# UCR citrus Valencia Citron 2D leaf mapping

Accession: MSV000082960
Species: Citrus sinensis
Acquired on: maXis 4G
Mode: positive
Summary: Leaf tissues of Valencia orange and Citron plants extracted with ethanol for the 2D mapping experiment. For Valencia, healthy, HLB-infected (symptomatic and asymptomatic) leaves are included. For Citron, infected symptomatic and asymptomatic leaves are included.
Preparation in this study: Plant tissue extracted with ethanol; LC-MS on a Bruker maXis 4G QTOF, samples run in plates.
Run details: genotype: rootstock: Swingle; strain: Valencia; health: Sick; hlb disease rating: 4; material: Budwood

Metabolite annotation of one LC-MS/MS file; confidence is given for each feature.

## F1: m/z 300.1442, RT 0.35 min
strong (>30%): 121.065 [C8H9O+] 300.146 [precursor]
medium (5-30%): 138.091 [C8H12NO+]
weak (<5%): 122.071 282.134 145.050 231.100 85.028 139.096
What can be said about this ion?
C14H22NO6+; most likely C14H21NO6 as [M+H]+. No structure assigned.
Ranked candidates for C14H21NO6 [M+H]+: NCCc1ccc(OC2OC(CO)C(O)C(O)C2O)cc1 (in silico), p=0.15 | something else, p=0.85

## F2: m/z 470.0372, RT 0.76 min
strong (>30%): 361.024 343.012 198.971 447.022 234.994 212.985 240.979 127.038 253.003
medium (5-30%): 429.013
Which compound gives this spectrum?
No confident match or formula.

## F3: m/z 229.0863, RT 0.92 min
strong (>30%): 229.086 [precursor]
medium (5-30%): 175.039 [C10H7O3+ loss of C4H6] 187.039 [C11H7O3+ loss of C3H6]
weak (<5%): 213.054 [C13H9O3+ loss of CH4] 159.043 [C10H7O2+ loss of C4H6O] 214.063 [C13H10O3+•] 131.048 187.073 225.033 171.045 [C11H7O2+ loss of C3H6O]
Best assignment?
C14H13O3+; most likely C14H12O3 as [M+H]+. No structure assigned.
Ranked candidates for C14H12O3 [M+H]+: Seselin, CC1(C)C=Cc2c(ccc3ccc(=O)oc23)O1, p=0.19 | Xanthyletin, CC1(C)C=Cc2cc3ccc(=O)oc3cc2O1, p=0.11 | something else, p=0.70

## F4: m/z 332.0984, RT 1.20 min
strong (>30%): 105.034 [C7H5O+] 297.062 [C13H13O8+ loss of H2O + NH3]
medium (5-30%): 149.059 [C9H9O2+] 123.045 150.063 315.070 [C13H15O9+ loss of NH3] 298.064 193.034 [C6H9O7+]
weak (<5%): 121.030 165.039 [C5H9O6+]
Best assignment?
C13H18NO9+; most likely C13H14O9 as [M+NH4]+. No structure assigned.
Ranked candidates for C13H14O9 [M+NH4]+: 2-benzoyloxy-3,4,5-trihydroxyhexanedioic acid, O=C(OC(C(=O)O)C(O)C(O)C(O)C(=O)O)c1ccccc1, p=0.50 | O=C(OC(C(O)C(=O)O)C(O)C(O)C(=O)O)c1ccccc1 (in silico), p=0.04 | something else, p=0.46

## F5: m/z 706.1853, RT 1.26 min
strong (>30%): 127.039 [C6H7O3+] 375.091 397.074
medium (5-30%): 376.097 297.059 315.070 169.051 128.043 392.122 337.052
What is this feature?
Best formula C27H30F3N5O14 as [M+H]+; not identified further.
